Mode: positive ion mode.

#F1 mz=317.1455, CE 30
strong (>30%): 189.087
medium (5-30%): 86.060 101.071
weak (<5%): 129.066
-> Likely formula C12H20N4O6 ([M+H]+, ion C12H21N4O6+). Likely class: Carboxylic acids and derivatives. RT 41 s.
Assigned peaks: 86.060 C4H8NO+; 101.071 C4H9N2O+; 129.066 C5H9N2O2+; 189.087 C7H13N2O4+
Chance of each structure for C12H20N4O6 [M+H]+: 16% CC(NC(=O)CN)C(=O)N1CC(O)CC1C(=O)NCC(=O)O (in silico); 84% none of these

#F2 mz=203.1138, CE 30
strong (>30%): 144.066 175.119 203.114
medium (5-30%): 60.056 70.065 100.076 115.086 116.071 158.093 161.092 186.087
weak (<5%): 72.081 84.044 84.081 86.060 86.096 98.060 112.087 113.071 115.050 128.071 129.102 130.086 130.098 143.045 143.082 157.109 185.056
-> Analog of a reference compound (CCC(=O)NC(CCCN=C(N)N)C(=O)O); mass difference -28.0313, -C2H4. (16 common, 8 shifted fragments) Ion C7H15N4O3+, neutral C7H14N4O3. The formula is firmer than the structure. RT 41 s.
Assigned peaks: 70.065 C4H8N+; 72.081 C4H10N+; 86.060 C4H8NO+; 98.060 C5H8NO+; 100.076 C5H10NO+; 112.087 C5H10N3+ (C2H5NO3 lost); 113.071 C5H9N2O+ (C2H6N2O2 lost); 115.086 C5H11N2O+ (C2H4N2O2 lost); 116.071 C5H10NO2+ (C2H5N3O lost); 130.098 C5H12N3O+ (C2H3NO2 lost); 143.082 C6H11N2O2+ (CH4N2O lost); 144.066 C6H10NO3+ (CH5N3 lost); 157.109 C6H13N4O+ (CH2O2 lost); 158.093 C6H12N3O2+ (CH3NO lost); 161.092 C6H13N2O3+ (CH2N2 lost); 175.119 C6H15N4O2+ (CO lost); 186.087 C7H12N3O3+ (NH3 lost); 203.114 precursor

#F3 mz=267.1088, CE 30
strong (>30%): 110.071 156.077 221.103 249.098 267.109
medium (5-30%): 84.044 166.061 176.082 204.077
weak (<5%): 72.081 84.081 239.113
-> Ion formula C11H15N4O4+; adduct and structure open. Likely class: Carboxylic acids and derivatives. RT 41 s.
Assigned peaks: 84.044 C4H6NO+; 110.071 C5H8N3+; 156.077 C6H10N3O2+; 166.061 C7H8N3O2+; 176.082 C9H10N3O+ (C2H5NO3 lost); 204.077 C10H10N3O2+ (CH5NO2 lost); 221.103 C10H13N4O2+ (CH2O2 lost); 249.098 C11H13N4O3+ (H2O lost); 267.109 precursor
Chance of each structure: 6% O=C1CCC(C(=O)NC(Cc2cnc[nH]2)C(=O)O)N1 as [M+H]+; 6% Glutamylhistidine, NC(CCC(=O)O)C(=O)NC(Cc1c[nH]cn1)C(=O)O as [M+H-H2O]+; 88% none of these

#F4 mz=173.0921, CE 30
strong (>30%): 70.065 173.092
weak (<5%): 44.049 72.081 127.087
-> Likely formula C7H12N2O3 ([M+H]+, ion C7H13N2O3+). RT 41 s.
Assigned peaks: 70.065 C4H8N+; 72.081 C4H10N+; 173.092 precursor

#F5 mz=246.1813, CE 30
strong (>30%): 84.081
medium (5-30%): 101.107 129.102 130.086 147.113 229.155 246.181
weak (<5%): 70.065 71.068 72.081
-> Likely formula C11H23N3O3 ([M+H]+, ion C11H24N3O3+). RT 41 s.
Assigned peaks: 70.065 C4H8N+; 72.081 C4H10N+; 84.081 C5H10N+; 101.107 C5H13N2+; 129.102 C6H13N2O+; 130.086 C6H12NO2+; 147.113 C6H15N2O2+ (C5H9NO lost); 229.155 C11H21N2O3+ (NH3 lost); 246.181 precursor
Chance of each structure for C11H23N3O3 [M+H]+: 30% Lysylvaline, CC(C)C(NC(=O)C(N)CCCCN)C(=O)O; 5% Valyllysine, CC(C)C(N)C(=O)NC(CCCCN)C(=O)O; 65% none of these

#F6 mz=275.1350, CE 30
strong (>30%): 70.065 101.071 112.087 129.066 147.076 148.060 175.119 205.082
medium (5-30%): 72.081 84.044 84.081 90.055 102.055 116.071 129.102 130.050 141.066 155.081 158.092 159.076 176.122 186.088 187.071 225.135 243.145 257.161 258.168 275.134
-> Likely formula C10H18N4O5 ([M+H]+, ion C10H19N4O5+). RT 42 s.
Assigned peaks: 70.065 C4H8N+; 72.081 C4H10N+; 84.044 C4H6NO+; 84.081 C5H10N+; 90.055 C3H8NO2+; 101.071 C4H9N2O+; 102.055 C4H8NO2+; 112.087 C5H10N3+; 116.071 C5H10NO2+; 129.066 C5H9N2O2+; 129.102 C6H13N2O+; 130.050 C5H8NO3+; 141.066 C6H9N2O2+; 147.076 C5H11N2O3+; 148.060 C5H10NO4+; 155.081 C7H11N2O2+; 158.092 C6H12N3O2+; 159.076 C6H11N2O3+; 175.119 C6H15N4O2+; 186.088 C7H12N3O3+ (C3H7NO2 lost); 187.071 C7H11N2O4+ (C3H8N2O lost); 205.082 C7H13N2O5+ (C3H6N2 lost); 275.134 precursor

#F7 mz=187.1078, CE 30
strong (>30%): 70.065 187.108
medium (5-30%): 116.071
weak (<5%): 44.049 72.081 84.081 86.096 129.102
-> Ion formula C8H15N2O3+; adduct and structure open. RT 42 s.
Assigned peaks: 70.065 C4H8N+; 116.071 C5H10NO2+ (C3H5NO lost); 187.108 precursor

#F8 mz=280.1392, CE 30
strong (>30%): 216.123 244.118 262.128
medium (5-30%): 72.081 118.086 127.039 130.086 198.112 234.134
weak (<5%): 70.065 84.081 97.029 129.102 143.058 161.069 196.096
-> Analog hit: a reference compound | CC(C)CC(NC(C=O)C(O)C(O)C(O)CO)C(=O)O | [M+H]+ | delta -14.0157 | -CH2. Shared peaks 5, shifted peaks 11. Formula C11H21NO7, [M+H]+. The formula is firmer than the structure. RT 42 s.
Assigned peaks: 72.081 C4H10N+; 97.029 C5H5O2+; 118.086 C5H12NO2+; 127.039 C6H7O3+; 196.096 C10H14NO3+ (CH8O4 lost); 198.112 C10H16NO3+ (CH6O4 lost); 216.123 C10H18NO4+ (CH2O2 + H2O lost); 234.134 C10H20NO5+ (CH2O2 lost); 244.118 C11H18NO5+ (2 H2O lost); 262.128 C11H20NO6+ (H2O lost)

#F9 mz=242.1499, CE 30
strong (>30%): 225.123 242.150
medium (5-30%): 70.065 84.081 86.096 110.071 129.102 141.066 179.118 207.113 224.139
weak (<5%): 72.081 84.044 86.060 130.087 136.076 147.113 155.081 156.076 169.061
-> Likely formula C11H19N3O3 ([M+H]+, ion C11H20N3O3+). Likely class: Carboxylic acids and derivatives. RT 42 s.
Assigned peaks: 70.065 C4H8N+; 84.081 C5H10N+; 86.096 C5H12N+; 110.071 C5H8N3+; 129.102 C6H13N2O+; 141.066 C6H9N2O2+; 179.118 C10H15N2O+ (CH5NO2 lost); 207.113 C11H15N2O2+ (H2O + NH3 lost); 224.139 C11H18N3O2+ (H2O lost); 225.123 C11H17N2O3+ (NH3 lost); 242.150 precursor
Chance of each structure for C11H19N3O3 [M+H]+: 19% NCCCCC1NC(=O)C2CC(O)CN2C1=O (in silico); 81% none of these

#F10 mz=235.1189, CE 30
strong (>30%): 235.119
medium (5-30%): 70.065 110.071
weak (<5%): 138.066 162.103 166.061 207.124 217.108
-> Putatively Cyclo(his-pro) (C11H14N4O2, [M+H]+): O=C1NC(Cc2cnc[nH]2)C(=O)N2CCCC12. RT 42 s.
Assigned peaks: 70.065 C4H8N+ pyrrolinium (proline/pyrrolidine immonium); 110.071 C5H8N3+ histidine immonium; 138.066 C6H8N3O+ (C5H7NO lost); 162.103 C9H12N3+ (C2H3NO2 lost); 166.061 C7H8N3O2+ (C4H7N lost); 207.124 C10H15N4O+ (CO lost); 217.108 C11H13N4O+ (H2O lost); 235.119 precursor

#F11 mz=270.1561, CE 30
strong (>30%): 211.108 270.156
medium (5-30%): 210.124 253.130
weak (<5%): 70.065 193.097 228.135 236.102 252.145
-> Likely formula C11H19N5O3 ([M+H]+, ion C11H20N5O3+). Likely class: Carboxylic acids and derivatives. RT 42 s.
Assigned peaks: 210.124 C10H16N3O2+ (CH4N2O lost); 211.108 C10H15N2O3+ (CH5N3 lost); 253.130 C11H17N4O3+ (NH3 lost); 270.156 precursor

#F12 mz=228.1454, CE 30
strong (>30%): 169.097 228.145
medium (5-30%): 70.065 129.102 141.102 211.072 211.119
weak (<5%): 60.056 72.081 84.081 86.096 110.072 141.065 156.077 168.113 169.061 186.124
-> Likely formula C9H17N5O2 ([M+H]+, ion C9H18N5O2+). RT 42 s.
Assigned peaks: 70.065 C4H8N+; 129.102 C6H13N2O+ (C3H5N3O lost); 141.102 C7H13N2O+ (C2H5N3O lost); 168.113 C8H14N3O+ (CH4N2O lost); 169.097 C8H13N2O2+ (CH5N3 lost); 211.119 C9H15N4O2+ (NH3 lost); 228.145 precursor
Chance of each structure for C9H17N5O2 [M+H]+: 13% CC1NC(=O)C(CCCNC(=N)N)NC1=O (in silico); 87% none of these

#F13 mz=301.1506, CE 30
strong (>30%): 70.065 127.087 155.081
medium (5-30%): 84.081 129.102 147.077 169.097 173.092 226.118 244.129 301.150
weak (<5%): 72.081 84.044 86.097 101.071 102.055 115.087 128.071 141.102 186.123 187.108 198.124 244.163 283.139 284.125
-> Likely formula C12H20N4O5 ([M+H]+, ion C12H21N4O5+). Likely class: Polypeptides. RT 43 s.
Assigned peaks: 70.065 C4H8N+; 84.081 C5H10N+; 86.097 C5H12N+; 101.071 C4H9N2O+; 115.087 C5H11N2O+; 127.087 C6H11N2O+; 129.102 C6H13N2O+; 147.077 C5H11N2O3+; 155.081 C7H11N2O2+; 169.097 C8H13N2O2+; 173.092 C7H13N2O3+; 198.124 C9H16N3O2+; 226.118 C10H16N3O3+ (C2H5NO2 lost); 244.129 C10H18N3O4+ (C2H3NO lost); 301.150 precursor
Chance of each structure for C12H20N4O5 [M+H]+: 30% Gly-Pro-Gln, NCC(=O)N1CCCC1C(=O)NC(CCC(N)=O)C(=O)O; 70% none of these

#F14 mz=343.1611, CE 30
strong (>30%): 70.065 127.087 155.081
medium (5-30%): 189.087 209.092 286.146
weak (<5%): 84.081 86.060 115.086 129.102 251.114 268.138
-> Likely formula C14H22N4O6 ([M+H]+, ion C14H23N4O6+). Likely class: Carboxylic acids and derivatives. RT 43 s.
Assigned peaks: 70.065 C4H8N+; 86.060 C4H8NO+; 127.087 C6H11N2O+; 155.081 C7H11N2O2+; 189.087 C7H13N2O4+; 209.092 C10H13N2O3+
Chance of each structure for C14H22N4O6 [M+H]+: 20% NCC(=O)N1CCCC1C(=O)N1CC(O)CC1C(=O)NCC(=O)O (in silico); 80% none of these

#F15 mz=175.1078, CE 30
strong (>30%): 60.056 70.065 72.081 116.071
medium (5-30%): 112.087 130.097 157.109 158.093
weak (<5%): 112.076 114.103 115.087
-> Likely formula C7H14N2O3 ([M+H]+, ion C7H15N2O3+). RT 43 s.
Assigned peaks: 70.065 C4H8N+; 72.081 C4H10N+; 112.076 C6H10NO+ (CH5NO2 lost); 116.071 C5H10NO2+ (C2H5NO lost)
Chance of each structure for C7H14N2O3 [M+H]+: 49% Gly-Val, CC(C)C(NC(=O)CN)C(=O)O; 51% none of these

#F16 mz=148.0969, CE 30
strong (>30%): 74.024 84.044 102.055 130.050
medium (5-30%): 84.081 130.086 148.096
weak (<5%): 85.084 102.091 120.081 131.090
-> Ion formula C6H14NO3+; adduct and structure open. RT 43 s.
Assigned peaks: 74.024 C2H4NO2+ (C4H10O lost); 84.044 C4H6NO+ (C2H8O2 lost); 84.081 C5H10N+ (CH2O2 + H2O lost); 102.055 C4H8NO2+ (C2H6O lost); 102.091 C5H12NO+ (CH2O2 lost); 130.086 C6H12NO2+ (H2O lost); 148.096 precursor

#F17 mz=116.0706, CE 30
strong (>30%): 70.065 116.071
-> Ion formula C5H10NO2+; adduct and structure open. May be an in-source fragment. RT 48 s.
Assigned peaks: 70.065 C4H8N+ (CH2O2 lost); 116.071 precursor

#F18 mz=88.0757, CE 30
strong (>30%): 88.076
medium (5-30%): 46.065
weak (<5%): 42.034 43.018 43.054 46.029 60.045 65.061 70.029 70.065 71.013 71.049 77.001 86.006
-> Likely formula C4H9NO ([M+H]+, ion C4H10NO+). RT 49 s.
Assigned peaks: 42.034 C2H4N+ (C2H6O lost); 43.018 C2H3O+ (C2H7N lost); 43.054 C3H7+ (CH3NO lost); 46.029 CH4NO+ (C3H6 lost); 46.065 C2H8N+ (C2H2O lost); 60.045 C2H6NO+ (C2H4 lost); 70.065 C4H8N+ (H2O lost); 71.049 C4H7O+ (NH3 lost); 88.076 precursor
Chance of each structure for C4H9NO [M+H]+: 31% Dimethylacetamide, CC(=O)N(C)C; 5% N-ethylacetamide, CCNC(C)=O; 3% Isobutyramide, CC(C)C(N)=O; 61% none of these

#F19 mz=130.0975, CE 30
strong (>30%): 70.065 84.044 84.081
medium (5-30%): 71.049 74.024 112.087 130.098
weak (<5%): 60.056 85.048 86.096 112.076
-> Ion formula C5H12N3O+; adduct and structure open. May be an in-source fragment. RT 51 s.
Assigned peaks: 70.065 C4H8N+ (CH4N2O lost); 71.049 C4H7O+ (CH5N3 lost); 84.044 C4H6NO+ (CH6N2 lost); 112.087 C5H10N3+ (H2O lost); 130.098 precursor

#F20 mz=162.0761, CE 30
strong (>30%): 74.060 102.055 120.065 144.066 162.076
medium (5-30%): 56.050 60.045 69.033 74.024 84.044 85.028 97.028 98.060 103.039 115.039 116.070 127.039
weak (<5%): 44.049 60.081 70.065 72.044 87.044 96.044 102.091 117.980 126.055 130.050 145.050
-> Ion formula C6H12NO4+; adduct and structure open. May be an in-source fragment. RT 51 s.
Assigned peaks: 44.049 C2H6N+; 56.050 C3H6N+; 60.045 C2H6NO+; 60.081 C3H10N+; 69.033 C4H5O+ (C2H7NO3 lost); 74.024 C2H4NO2+ (C4H8O2 lost); 74.060 C3H8NO+ (C3H4O3 lost); 84.044 C4H6NO+ (C2H6O3 lost); 85.028 C4H5O2+ (C2H7NO2 lost); 87.044 C4H7O2+ (C2H5NO2 lost); 96.044 C5H6NO+ (CH6O3 lost); 97.028 C5H5O2+ (CH7NO2 lost); 98.060 C5H8NO+ (CH2O2 + H2O lost); 102.055 C4H8NO2+ (C2H4O2 lost); 103.039 C4H7O3+ (C2H5NO lost); 115.039 C5H7O3+ (CH5NO lost); 116.070 C5H10NO2+ (CH2O2 lost); 120.065 C4H10NO3+ (C2H2O lost); 126.055 C6H8NO2+ (2 H2O lost); 127.039 C6H7O3+ (H2O + NH3 lost); 144.066 C6H10NO3+ (H2O lost); 162.076 precursor

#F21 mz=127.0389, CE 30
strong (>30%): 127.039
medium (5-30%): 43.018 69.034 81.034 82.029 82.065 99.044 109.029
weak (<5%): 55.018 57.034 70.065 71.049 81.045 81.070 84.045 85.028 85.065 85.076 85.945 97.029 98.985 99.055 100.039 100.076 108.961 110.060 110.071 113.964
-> Ion formula C6H7O3+; adduct and structure open. RT 51 s.
Assigned peaks: 43.018 C2H3O+ (C4H4O2 lost); 55.018 C3H3O+ (C3H4O2 lost); 57.034 C3H5O+ (C3H2O2 lost); 69.034 C4H5O+ (C2H2O2 lost); 71.049 C4H7O+ (C2O2 lost); 81.034 C5H5O+ (CH2O2 lost); 85.028 C4H5O2+ (C2H2O lost); 97.029 C5H5O2+ (CH2O lost); 99.044 C5H7O2+ (CO lost); 109.029 C6H5O2+ (H2O lost); 127.039 precursor

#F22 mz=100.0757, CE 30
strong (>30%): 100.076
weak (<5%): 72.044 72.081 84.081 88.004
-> Ion formula C5H10NO+; adduct and structure open. RT 53 s.
Assigned peaks: 72.044 C3H6NO+ (C2H4 lost); 72.081 C4H10N+ (CO lost); 100.076 precursor
Chance of each structure: 12% 1-methylazetidin-1-ium-1-carbaldehyde, C[N+]1(C=O)CCC1 as [M]+; 9% 1,3,3-trimethylaziridin-2-one, CN1C(=O)C1(C)C as [M+H]+; 4% 5-methyl-4-methylidene-1,2-oxazolidine, C=C1CNOC1C as [M+H]+; 75% none of these

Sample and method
Source: Lacticaseibacillus casei
Acquired on: Thermo Orbitrap Exploris 120
Method: positive ion mode, reversed phase
Genotype: evolved strain
Medium: MRS
Dose: 1.5 mM
Treatment: hydrogen peroxide oxidative stress
Time: 2 hours
Material: bacterial cells
Title: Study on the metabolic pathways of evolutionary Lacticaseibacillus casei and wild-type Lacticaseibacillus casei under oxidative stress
